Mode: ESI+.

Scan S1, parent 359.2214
79.055:78[C6H7+] 81.071:85[C6H9+] 91.055:88[C7H7+] 93.070:100[C7H9+] 95.086:59[C7H11+] 105.070:78[C8H9+] 107.086:62[C8H11+] 109.065:42[C7H9O+] 117.070:75[C9H9+] 119.086:64[C9H11+] 121.101:41[C9H13+] 129.070:58[C10H9+] 131.086:77[C10H11+] 133.101:52[C10H13+] 143.086:57[C11H11+] 145.101:62[C11H13+] 151.112:79[C10H15O+] 157.101:45[C12H13+] 169.101:52[C13H13+] 323.198:44 341.211:61[C22H29O3+ (H2O lost)] 359.222:85[C22H31O4+ (precursor)]
Assignment: Ion C22H31O4+, likely [M+H]+ of C22H30O4; structure open. It comes off at 8.2 min.
Structure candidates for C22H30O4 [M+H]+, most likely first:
  Canrenoic acid, CC12CCC(=O)C=C1C=CC1C2CCC2(C)C1CCC2(O)CCC(=O)O (24%)
  13-epi-13-J4-NeuroP, CCC1C(=O)C=CC1C=CC(O)CC=CCC=CCC=CCCC(=O)O (4%)
  something else (72%)

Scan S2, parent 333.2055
79.055:38[C6H7+] 81.070:47[C6H9+] 91.055:36[C7H7+] 93.070:42[C7H9+] 95.086:37[C7H11+] 105.070:41[C8H9+] 107.086:42[C8H11+] 109.065:37[C7H9O+] 109.102:27[C8H13+] 117.070:35[C9H9+] 119.086:44[C9H11+] 121.102:34[C9H13+] 129.070:32[C10H9+] 131.086:38[C10H11+] 133.101:35[C10H13+] 135.081:32[C9H11O+] 143.086:30[C11H11+] 145.101:36[C11H13+] 149.096:33[C10H13O+] 161.096:32[C11H13O+] 315.196:49[C20H27O3+ (H2O lost)] 333.205:100[C20H29O4+ (precursor)]
Assignment: The ion is C20H29O4+. It comes off at 8.3 min.

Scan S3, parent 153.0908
79.055:5[C6H7+ (C3H6O2 lost)] 81.071:4[C6H9+ (C3H4O2 lost)] 83.050:2[C5H7O+ (C4H6O lost)] 91.055:4[C7H7+ (C2H6O2 lost)] 93.070:3[C7H9+ (C2H4O2 lost)] 95.050:1[C6H7O+ (C3H6O lost)] 95.086:1 97.065:1[C6H9O+ (C3H4O lost)] 105.070:2[C8H9+ (CH4O2 lost)] 107.049:2[C7H7O+ (C2H6O lost)] 107.086:26[C8H11+ (CH2O2 lost)] 109.065:2[C7H9O+ (C2H4O lost)] 109.101:3[C8H13+ (CO2 lost)] 111.044:2[C6H7O2+ (C3H6 lost)] 111.081:6[C7H11O+ (C2H2O lost)] 111.969:1 125.096:19[C8H13O+ (CO lost)] 135.081:23[C9H11O+ (H2O lost)] 138.067:1 153.091:100[C9H13O2+ (precursor)]
Assignment: The ion is C9H13O2+. It comes off at 8.3 min.

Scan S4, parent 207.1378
81.071:4[C6H9+] 85.029:19[C4H5O2+] 93.070:2[C7H9+] 95.086:2[C7H11+] 105.070:2[C8H9+] 107.086:2[C8H11+] 109.102:8[C8H13+ (C5H6O2 lost)] 119.086:3[C9H11+ (C4H8O2 lost)] 121.101:3[C9H13+ (C4H6O2 lost)] 123.117:14[C9H15+ (C4H4O2 lost)] 143.086:1[C11H11+ (C2H8O2 lost)] 145.101:1[C11H13+ (C2H6O2 lost)] 147.080:2[C10H11O+ (C3H8O lost)] 147.117:4[C11H15+ (C2H4O2 lost)] 149.096:4[C10H13O+ (C3H6O lost)] 156.093:1 161.133:2[C12H17+ (CH2O2 lost)] 163.112:2[C11H15O+ (C2H4O lost)] 165.127:3[C11H17O+ (C2H2O lost)] 171.117:3[C13H15+ (2 H2O lost)] 189.127:5[C13H17O+ (H2O lost)] 207.138:100[C13H19O2+ (precursor)]
Assignment: The ion is C13H19O2+. It comes off at 8.3 min.

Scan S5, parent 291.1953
81.070:7[C6H9+] 93.070:9[C7H9+] 95.086:10[C7H11+] 107.086:8[C8H11+] 111.081:42[C7H11O+] 121.101:8[C9H13+] 123.081:15[C8H11O+] 131.086:7[C10H11+] 133.101:7[C10H13+] 135.081:9[C9H11O+] 145.101:7[C11H13+] 149.096:7[C10H13O+] 151.075:100[C9H11O2+] 161.096:7[C11H13O+] 179.107:7[C11H15O2+] 189.127:31[C13H17O+] 197.117:16[C11H17O3+ (C7H10 lost)] 207.138:79[C13H19O2+ (C5H8O lost)] 231.138:8[C15H19O2+ (C3H8O lost)] 233.154:11[C15H21O2+ (C3H6O lost)] 273.184:10 291.195:50[C18H27O3+ (precursor)]
Assignment: The ion is C18H27O3+. It comes off at 8.3 min.

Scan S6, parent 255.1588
81.070:2 95.086:8[C7H11+] 107.086:4 109.102:20[C8H13+] 111.081:4 121.101:3 123.117:3 125.096:6[C8H13O+] 135.081:4[C9H11O+] 135.117:2 137.096:8[C9H13O+] 139.075:14[C8H11O2+] 149.133:13[C11H17+] 151.148:12[C11H19+] 153.091:3 163.148:3 167.143:10[C11H19O+ (C3H4O3 lost)] 175.148:3 191.143:4[C13H19O+ (CH2O2 + H2O lost)] 193.159:4[C13H21O+ (CH2O3 lost)] 195.138:100[C12H19O2+ (C2H4O2 lost)] 255.159:9[C14H23O4+ (precursor)]
Assignment: The ion is C14H23O4+. It comes off at 8.3 min.

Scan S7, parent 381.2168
79.055:3 93.070:3 105.070:3 109.065:3 135.081:22[C9H11O+] 171.104:7 172.112:6[C12H14N+] 177.127:100[C12H17O+] 182.096:12[C13H12N+] 196.112:4[C14H14N+] 210.128:3 211.135:13[C15H17N+•] 212.143:16[C15H18N+] 228.102:24[C14H14NO2+] 245.129:33[C14H17N2O2+] 250.123:4 268.133:13[C17H18NO2+] 285.160:9[C17H21N2O2+ (C6H8O lost)] 304.170:9[C21H22NO+ (C2H7NO2 lost)] 318.185:10[C22H24NO+ (CH5NO2 lost)] 345.167:19 364.191:55[C23H26NO3+ (NH3 lost)]
Assignment: Tentative composition C23H29N2O3+. It comes off at 8.3 min.

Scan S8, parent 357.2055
79.055:39[C6H7+] 81.070:44[C6H9+] 83.086:22[C6H11+] 91.055:42[C7H7+] 93.070:39[C7H9+] 95.086:42[C7H11+] 105.070:37[C8H9+] 107.050:28[C7H7O+] 107.086:28[C8H11+] 109.065:38[C7H9O+] 117.070:27[C9H9+] 119.086:31[C9H11+] 129.070:27[C10H9+] 131.086:33[C10H11+] 143.086:36[C11H11+] 145.102:28[C11H13+] 147.080:25[C10H11O+] 157.101:34[C12H13+] 159.080:24[C11H11O+] 161.096:22[C11H13O+] 339.195:34[C22H27O3+ (H2O lost)] 357.205:100[C22H29O4+ (precursor)]
Assignment: The ion is C22H29O4+. It comes off at 8.3 min.

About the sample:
Organism listed for the study: Lingulodinium
Acquired on: Q Exactive
Preparation in this study: PPL solid-phase extraction of seawater DOM and sea spray aerosol samples; untargeted LC-MS/MS on a Q Exactive in positive mode.
Material: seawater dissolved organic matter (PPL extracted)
Method: positive mode
Setting: coastal pier, red tide bloom
Dataset: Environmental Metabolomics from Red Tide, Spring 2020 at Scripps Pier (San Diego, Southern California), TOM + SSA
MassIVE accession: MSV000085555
